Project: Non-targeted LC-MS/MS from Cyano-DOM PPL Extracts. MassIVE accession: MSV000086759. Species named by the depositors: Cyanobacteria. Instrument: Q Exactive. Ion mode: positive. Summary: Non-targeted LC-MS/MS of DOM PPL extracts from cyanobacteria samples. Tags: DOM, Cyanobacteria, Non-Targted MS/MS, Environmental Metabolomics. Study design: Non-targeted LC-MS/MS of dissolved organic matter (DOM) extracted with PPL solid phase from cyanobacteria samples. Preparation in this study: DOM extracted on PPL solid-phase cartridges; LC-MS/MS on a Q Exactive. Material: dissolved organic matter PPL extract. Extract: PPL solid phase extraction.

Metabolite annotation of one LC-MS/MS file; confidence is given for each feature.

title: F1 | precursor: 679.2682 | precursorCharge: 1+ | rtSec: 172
138.0549; 100 (C7H8NO2+) / 204.0867; 75 (C8H14NO5+ HexNAc oxonium) / 148.0604; 49 (C5H10NO4+ from *NC(CCC(=O)O)C(=O)O) / 329.1347; 47 (C14H21N2O7+) / 168.0655; 41 (C8H10NO3+)
186.0759; 41 (C8H12NO4+) / 126.0550; 40 (C6H8NO2+) / 301.1396; 26 (C13H21N2O6+) / 476.1871; 24 / 144.0656; 23 (C6H10NO3+)
291.1189; 21 (C11H19N2O7+ from *OC(C)C(=O)NC(C)C(=O)NC(CCC(=O)O)C(=O)O) / 222.0975; 8 / 96.0446; 6 (C5H6NO+) / 130.0497; 6 (C5H8NO3+) / 102.0553; 6 (C4H8NO2+)
116.0709; 5 (C5H10NO2+) / 679.2667; 5 (precursor) / 98.0602; 4 (C5H8NO+) / 532.2124; 3 / 330.1360; 2
109.0287; 2 / 347.1447; 2
C27H42N4O16, seen as [M+H]+. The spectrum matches (NAG)(anNAM)-Ae, CC(=O)NC1C(OC2C3COC(O3)C(NC(C)=O)C2OC(C)C(=O)NC(C)C(=O)NC(CCC(=O)O)C(=O)O)OC(CO)C(O)C1O (MSI level 2). (Organic acids and derivatives > Carboxylic acids and derivatives)

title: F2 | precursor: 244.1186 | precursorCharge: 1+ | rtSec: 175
244.1180; 100 (precursor) / 95.0494; 45 (C6H7O+) / 226.0885; 39 / 186.1489; 35 / 198.1120; 34 (C10H16NO3+)
77.0169; 27 / 141.1021; 25 / 114.0550; 18 (C5H8NO2+) / 226.1089; 18 / 86.0966; 16 (C5H12N+)
182.0811; 14 (C9H12NO3+) / 110.0604; 14 (C6H8NO+) / 113.1077; 12 / 226.1445; 12 / 100.0395; 12 (C4H6NO2+)
208.0972; 11 (C11H14NO3+) / 180.1020; 11 (C10H14NO2+) / 227.0916; 11 / 199.1075; 10 / 69.0699; 10 (C5H9+)
167.0702; 10 (C9H11O3+) / 169.0860; 10 (C9H13O3+)
Ion formula C11H18NO5+; adduct and structure open.

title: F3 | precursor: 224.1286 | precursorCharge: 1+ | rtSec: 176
224.1283; 100 (precursor) / 165.0546; 33 (C9H9O3+) / 159.9691; 23 / 93.0702; 19 (C7H9+) / 113.9639; 19
141.9587; 19 / 121.0650; 14 (C8H9O+) / 58.0654; 10 (C3H8N+) / 91.0545; 9 (C7H7+) / 60.0810; 8 (C3H10N+)
131.9742; 6 / 79.0543; 6 (C6H7+) / 200.9722; 5 / 206.1171; 5 (C12H16NO2+) / 119.0493; 4 (C8H7O+)
72.9372; 3 / 73.0285; 3 (C3H5O2+) / 155.9748; 3 / 177.9565; 2 / 182.9854; 2
89.0599; 2 / 90.9479; 2
Ion formula C12H18NO3+; adduct and structure open.

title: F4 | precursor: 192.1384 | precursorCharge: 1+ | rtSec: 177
192.1382; 100 (precursor) / 133.0648; 50 (C9H9O+) / 58.0654; 13 (C3H8N+) / 105.0702; 9 (C8H9+) / 174.1485; 1
128.0195; 1 / 164.0700; 1
Ion formula C12H18NO+; adduct and structure open.
Structure candidates for C12H18NO [M]+, most likely first: (4-acetylphenyl)methyl-trimethylazanium, CC(=O)c1ccc(C[N+](C)(C)C)cc1 (0.30); something else (0.70)

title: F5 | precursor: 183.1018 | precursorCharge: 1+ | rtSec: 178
123.0805; 100 (C8H11O+) / 95.0858; 30 (C7H11+) / 137.0959; 16 (C9H13O+) / 183.1011; 11 (precursor) / 119.0856; 8 (C9H11+)
113.9638; 7 / 165.0909; 6 (C10H13O2+) / 121.1013; 4 / 131.9742; 3 / 159.9691; 3
141.9585; 2 / 125.0597; 2 / 147.0804; 2 / 109.1014; 2 / 67.0542; 2
72.9371; 1 / 93.0701; 1 / 90.9479; 1
Ion formula C10H15O3+; adduct and structure open.

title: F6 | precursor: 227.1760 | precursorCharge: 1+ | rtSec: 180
100.1122; 100 (C6H14N+) / 227.1752; 38 (precursor) / 114.0914; 32 (C6H12NO+) / 209.1645; 19 (C12H21N2O+) / 83.0856; 4 (C6H11+)
55.0544; 3 / 117.1386; 1 / 139.0862; 1
Ion formula C12H23N2O2+; adduct and structure open.

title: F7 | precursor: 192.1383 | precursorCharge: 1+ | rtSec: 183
192.1382; 100 (precursor) / 133.0648; 51 (C9H9O+) / 58.0654; 14 (C3H8N+) / 105.0702; 10 (C8H9+) / 110.0967; 1
128.0193; 1 / 174.1486; 1 / 164.0607; 1 / 162.0551; 1
Ion formula C12H18NO+; adduct and structure open.
Structure candidates for C12H18NO [M]+, most likely first: (4-acetylphenyl)methyl-trimethylazanium, CC(=O)c1ccc(C[N+](C)(C)C)cc1 (0.30); something else (0.70)

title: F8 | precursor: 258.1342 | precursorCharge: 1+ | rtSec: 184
258.1335; 100 (precursor) / 223.0963; 16 (C12H15O4+) / 87.0919; 14 / 240.1223; 11 (C12H18NO4+) / 222.1130; 11 (C12H16NO3+)
70.0651; 10 (C4H8N+) / 240.1592; 10 / 212.1281; 9 (C11H18NO3+) / 205.0853; 8 (C12H13O3+) / 138.0910; 8 (C8H12NO+)
93.0700; 8 (C7H9+) / 58.0651; 7 (C3H8N+) / 241.1067; 7 (C12H17O5+) / 74.0963; 7 (C4H12N+) / 177.0910; 7 (C11H13O2+)
111.0441; 7 (C6H7O2+) / 181.0850; 6 / 153.0914; 6 (C9H13O2+) / 113.0599; 6 (C6H9O2+) / 116.0705; 6 (C5H10NO2+)
109.0647; 5 (C7H9O+) / 110.0604; 5 (C6H8NO+)
Ion formula C12H20NO5+; adduct and structure open.
